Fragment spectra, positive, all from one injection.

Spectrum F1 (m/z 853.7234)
major at m/z 853.723 [C53H98NaO6+ precursor].
minor at m/z 571.468, 597.484 [C37H66NaO4+], 549.487 [C35H65O4+], 575.502 [C37H67O4+], 94.860, 599.500, 553.499, 577.517, 94.856, 95.085 [C7H11+], 579.518, 580.521, 552.498, 551.494, 581.530 [C40H69O2+], 135.116 [C10H15+], 578.513, 121.101 [C9H13+], 109.101 [C8H13+].
ID: Ion C53H98NaO6+, likely [M+Na]+ of C53H98O6; structure open. Class: Glycerolipids. Confidence 0.97. Observed at 12.4 min. Energy setting: 35.

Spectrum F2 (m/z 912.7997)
major at m/z 615.534 [C40H71O4+], 599.502 [C39H67O4+], 613.518 [C40H69O4+], 601.518 [C39H69O4+].
moderate at m/z 95.085 [C7H11+], 895.772 [C58H103O6+], 617.549 [C40H73O4+], 627.534 [C41H71O4+], 109.101 [C8H13+], 589.518 [C38H69O4+], 121.101 [C9H13+], 135.116 [C10H15+], 263.236 [C18H31O+].
minor at m/z 93.069 [C7H9+], 587.502 [C38H67O4+].
ID: [M+NH4]+ of TG 55:5, C58H102O6 (rule-based lipid annotation). Observed at 12.3 min. Energy setting: 35.

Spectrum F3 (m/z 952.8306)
major at m/z 653.549 [C43H73O4+], 603.534 [C39H71O4+].
moderate at m/z 315.268 [C22H35O+], 339.289 [C21H39O3+], 95.085 [C7H11+], 935.802 [C61H107O6+], 297.257 [C22H33+], 121.101 [C9H13+], 135.116 [C10H15+], 265.252 [C18H33O+], 109.101 [C8H13+], 203.179 [C15H23+], 107.085 [C8H11+].
minor at m/z 119.085 [C9H11+], 655.566 [C43H75O4+], 133.101 [C10H13+].
ID: triacylglycerol; TG 58:6; C61H106O6; [M+NH4]+. Observed at 12.6 min. Energy setting: 35.

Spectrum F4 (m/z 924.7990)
major at m/z 625.518 [C41H69O4+], 651.533 [C43H71O4+], 577.518 [C37H69O4+], 603.533 [C39H71O4+], 575.502 [C37H67O4+], 313.252 [C22H33O+].
moderate at m/z 627.533 [C41H71O4+], 339.289 [C21H39O3+], 95.085 [C7H11+], 109.101 [C8H13+], 131.085 [C10H11+], 907.771 [C59H103O6+], 313.273 [C19H37O3+], 201.163 [C15H21+], 121.101 [C9H13+], 203.179 [C15H23+], 295.241 [C22H31+], 133.101 [C10H13+], 135.117 [C10H15+], 119.085 [C9H11+], 105.070 [C8H9+], 107.085 [C8H11+], 265.252 [C18H33O+], 287.236 [C20H31O+], 117.070 [C9H9+], 601.520, 123.117 [C9H15+], 97.101 [C7H13+].
ID: [M+NH4]+ of TG 56:6, C59H102O6 (rule-based lipid annotation). Observed at 12.3 min. Energy setting: 35.

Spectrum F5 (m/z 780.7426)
major at m/z 535.508 [C35H67O3+], 563.539 [C37H71O3+], 481.462 [C31H61O3+], 507.477 [C33H63O3+], 509.492 [C33H65O3+], 521.456, 495.441 [C31H59O4+].
moderate at m/z 97.101 [C7H13+], 85.101 [C6H13+], 537.522 [C35H69O3+], 111.116 [C8H15+], 95.085 [C7H11+].
minor at m/z 535.554.
ID: Ion C49H98NO5+, likely [M+NH4]+ of C49H94O5; structure open. Class: Glycerolipids. Confidence 0.99. Observed at 12.7 min. Energy setting: 35.

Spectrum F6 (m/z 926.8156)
major at m/z 577.518 [C37H69O4+], 627.533 [C41H71O4+], 653.549 [C43H73O4+], 315.267 [C22H35O+].
moderate at m/z 95.085 [C7H11+], 297.257 [C22H33+], 909.789 [C59H105O6+], 603.533 [C39H71O4+], 339.288 [C21H39O3+], 121.100 [C9H13+], 203.178 [C15H23+], 109.100 [C8H13+], 135.116 [C10H15+], 313.273 [C19H37O3+], 119.085 [C9H11+], 133.100 [C10H13+], 629.550 [C41H73O4+], 105.069 [C8H9+], 265.252 [C18H33O+], 625.518 [C41H69O4+], 217.194 [C16H25+].
minor at m/z 123.116 [C9H15+], 107.085 [C8H11+], 371.294 [C25H39O2+].
ID: Lipid: TG 56:5 (C59H104O6, [M+NH4]+). Observed at 12.6 min. Energy setting: 35.

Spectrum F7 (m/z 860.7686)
major at m/z 563.503 [C36H67O4+], 561.487 [C36H65O4+], 601.518 [C39H69O4+], 575.503 [C37H67O4+], 587.503 [C38H67O4+], 589.518 [C38H69O4+], 95.085 [C7H11+].
moderate at m/z 109.101 [C8H13+], 121.101 [C9H13+], 573.487 [C37H65O4+], 135.116 [C10H15+], 97.101 [C7H13+], 263.237 [C18H31O+], 265.252 [C18H33O+], 123.116 [C9H15+], 107.085 [C8H11+], 149.132 [C11H17+].
minor at m/z 93.070 [C7H9+], 137.132 [C10H17+], 163.148 [C12H19+].
ID: triacylglycerol; TG 51:3; C54H98O6; [M+NH4]+. Observed at 12.2 min. Energy setting: 35.

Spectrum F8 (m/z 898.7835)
major at m/z 601.518 [C39H69O4+], 599.502 [C39H67O4+].
moderate at m/z 95.085 [C7H11+], 263.236 [C18H31O+], 603.534 [C39H71O4+], 109.101 [C8H13+], 121.101 [C9H13+], 881.758 [C57H101O6+], 265.252 [C18H33O+].
minor at m/z 135.116 [C10H15+].
ID: Level 3: TG 54:5 | C57H100O6 | [M+NH4]+. Only the total of carbons and double bonds is known. Observed at 12.1 min. Energy setting: 35.

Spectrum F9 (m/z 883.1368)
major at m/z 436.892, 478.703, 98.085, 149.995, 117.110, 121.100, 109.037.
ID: Unknown. Observed at 12.4 min. Energy setting: 35.

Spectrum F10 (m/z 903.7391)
major at m/z 903.739 [C57H100NaO6+ precursor].
minor at m/z 623.500, 621.484, 601.517, 599.502 [C39H67O4+], 95.085 [C7H11+], 603.527, 109.101 [C8H13+], 707.380, 281.885, 504.384, 121.101 [C9H13+], 321.777, 369.316, 319.860, 93.070 [C7H9+], 189.812.
ID: Ion C57H100NaO6+, likely [M+Na]+ of C57H100O6; structure open. Confidence 0.91. Observed at 12.1 min. Energy setting: 35.

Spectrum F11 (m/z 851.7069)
major at m/z 851.707 [C53H96NaO6+ precursor].
minor at m/z 597.484, 549.486 [C35H65O4+], 571.469, 569.452 [C35H62NaO4+], 595.468 [C37H64NaO4+], 575.502 [C37H67O4+], 547.472 [C35H63O4+], 95.085 [C7H11+], 573.487 [C37H65O4+], 551.487, 623.499 [C39H68NaO4+], 601.517 [C39H69O4+], 135.116 [C10H15+], 552.496.
ID: Ion C53H96NaO6+, likely [M+Na]+ of C53H96O6; structure open. Class: Glycerolipids. Confidence 0.94. Observed at 12.0 min. Energy setting: 35.

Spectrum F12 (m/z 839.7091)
major at m/z 839.707 [C52H96NaO6+ precursor].
minor at m/z 597.484 [C37H66NaO4+], 535.470, 95.085 [C7H11+], 575.502 [C37H67O4+], 583.469 [C36H64NaO4+], 563.500, 561.488, 557.451 [C34H62NaO4+], 585.481 [C36H66NaO4+], 537.486 [C34H65O4+], 559.470 [C36H63O4+], 571.467 [C35H64NaO4+], 549.484.
ID: Ion C52H96NaO6+, likely [M+Na]+ of C52H96O6; structure open. Class: Glycerolipids. Confidence 0.97. Observed at 12.2 min. Energy setting: 35.

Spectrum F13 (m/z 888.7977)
major at m/z 589.481 [C37H65O5+], 615.498, 577.517 [C37H69O4+], 277.216 [C18H29O2+], 575.504 [C37H67O4+], 617.512 [C39H69O5+], 603.533 [C39H71O4+], 133.085, 135.116 [C10H15+], 121.101 [C9H13+].
moderate at m/z 620.720, 177.111, 95.085 [C7H11+], 408.752, 313.906, 183.138 [C11H19O2+], 328.134, 323.082, 179.142 [C12H19O+], 297.114, 199.080, 109.101 [C8H13+], 123.116 [C9H15+], 126.917, 105.858, 108.959.
ID: Lipid: TG 53:3 (C56H102O6, [M+NH4]+). Only the total of carbons and double bonds is known. Observed at 12.0 min. Energy setting: 35.

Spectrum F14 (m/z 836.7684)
major at m/z 563.503 [C36H67O4+], 537.487 [C34H65O4+], 577.518 [C37H69O4+].
moderate at m/z 549.487 [C35H65O4+], 551.503 [C35H67O4+], 95.085 [C7H11+], 591.534 [C38H71O4+], 109.101 [C8H13+], 565.518 [C36H69O4+].
minor at m/z 97.101 [C7H13+].
ID: Lipid: TG 49:1 (C52H98O6, [M+NH4]+). Observed at 12.7 min. Energy setting: 35.

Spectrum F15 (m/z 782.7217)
major at m/z 509.456 [C32H61O4+], 523.471 [C33H63O4+], 537.487 [C34H65O4+].
moderate at m/z 495.440 [C31H59O4+], 95.085 [C7H11+], 565.518 [C36H69O4+], 551.502 [C35H67O4+], 109.100 [C8H13+].
ID: [M+NH4]+ of TG 45:0, C48H92O6 (rule-based lipid annotation). Sum composition; the individual chains are not resolved. Observed at 12.2 min. Energy setting: 35.

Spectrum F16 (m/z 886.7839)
major at m/z 589.518 [C38H69O4+], 587.502 [C38H67O4+], 601.518 [C39H69O4+].
moderate at m/z 599.502 [C39H67O4+], 95.085 [C7H11+], 121.101 [C9H13+], 109.101 [C8H13+], 135.116 [C10H15+], 263.236 [C18H31O+], 869.756 [C56H101O6+].
minor at m/z 97.101 [C7H13+], 107.085 [C8H11+], 149.132 [C11H17+], 265.252 [C18H33O+], 93.069 [C7H9+], 251.236 [C17H31O+], 123.116 [C9H15+].
ID: Lipid: TG 53:4 (C56H100O6, [M+NH4]+). Observed at 12.2 min. Energy setting: 35.

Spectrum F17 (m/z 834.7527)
major at m/z 535.471 [C34H63O4+], 575.503 [C37H67O4+], 563.502 [C36H67O4+], 561.487 [C36H65O4+], 549.487 [C35H65O4+], 537.487 [C34H65O4+], 589.518 [C38H69O4+].
moderate at m/z 95.085 [C7H11+], 547.471 [C35H63O4+], 109.101 [C8H13+], 577.518 [C37H69O4+], 135.116 [C10H15+], 121.101 [C9H13+], 603.533 [C39H71O4+].
minor at m/z 97.101 [C7H13+], 265.252 [C18H33O+], 591.533 [C38H71O4+], 123.116 [C9H15+].
ID: [M+NH4]+ of TG 49:2, C52H96O6 (rule-based lipid annotation). Observed at 12.2 min. Energy setting: 35.

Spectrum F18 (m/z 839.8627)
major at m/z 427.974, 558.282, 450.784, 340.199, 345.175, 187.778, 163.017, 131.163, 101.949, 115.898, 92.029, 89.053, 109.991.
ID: No annotation. Observed at 12.0 min. Energy setting: 35.

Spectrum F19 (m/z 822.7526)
major at m/z 549.487 [C35H65O4+], 523.471 [C33H63O4+], 577.518 [C37H69O4+].
moderate at m/z 551.503 [C35H67O4+], 95.085 [C7H11+], 109.101 [C8H13+].
ID: Level 3: TG 48:1 | C51H96O6 | [M+NH4]+. Only the total of carbons and double bonds is known. Observed at 12.4 min. Energy setting: 35.

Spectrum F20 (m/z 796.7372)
major at m/z 524.475, 523.471 [C33H63O4+], 552.506.
moderate at m/z 551.502 [C35H67O4+], 95.085 [C7H11+], 496.443.
minor at m/z 580.538, 109.101 [C8H13+].
ID: Level 3: TG 46:0 | C49H94O6 | [M+NH4]+. Observed at 12.4 min. Energy setting: 35.

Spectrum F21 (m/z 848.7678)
major at m/z 549.487 [C35H65O4+], 575.502 [C37H67O4+], 577.518 [C37H69O4+].
moderate at m/z 603.534 [C39H71O4+], 95.085 [C7H11+], 109.100 [C8H13+], 265.252 [C18H33O+], 121.100 [C9H13+], 135.116 [C10H15+], 97.101 [C7H13+].
minor at m/z 237.220 [C16H29O+].
ID: Level 3: TG 50:2 | C53H98O6 | [M+NH4]+. Observed at 12.4 min. Energy setting: 35.

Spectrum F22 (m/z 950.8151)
major at m/z 651.534 [C43H71O4+], 603.534 [C39H71O4+], 601.518 [C39H69O4+], 653.549 [C43H73O4+].
moderate at m/z 95.085 [C7H11+], 339.289 [C21H39O3+], 933.788 [C61H105O6+], 315.267 [C22H35O+], 313.252 [C22H33O+], 121.100 [C9H13+], 131.085 [C10H11+], 135.116 [C10H15+], 109.101 [C8H13+], 265.252 [C18H33O+], 133.100 [C10H13+], 105.069 [C8H9+], 119.085 [C9H11+], 295.241 [C22H31+], 145.101 [C11H13+], 107.085 [C8H11+].
minor at m/z 201.163 [C15H21+], 117.069 [C9H9+], 97.101 [C7H13+], 147.116 [C11H15+].
ID: Lipid: TG 58:7 (C61H104O6, [M+NH4]+). Observed at 12.3 min. Energy setting: 35.

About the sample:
Acquired on: Obitrap ID-X Tribrid
Study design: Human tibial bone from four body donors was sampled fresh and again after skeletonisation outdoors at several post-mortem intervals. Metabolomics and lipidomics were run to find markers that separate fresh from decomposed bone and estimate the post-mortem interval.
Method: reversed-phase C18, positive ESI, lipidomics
Run type: pooled QC
Sample: material: Bone
Data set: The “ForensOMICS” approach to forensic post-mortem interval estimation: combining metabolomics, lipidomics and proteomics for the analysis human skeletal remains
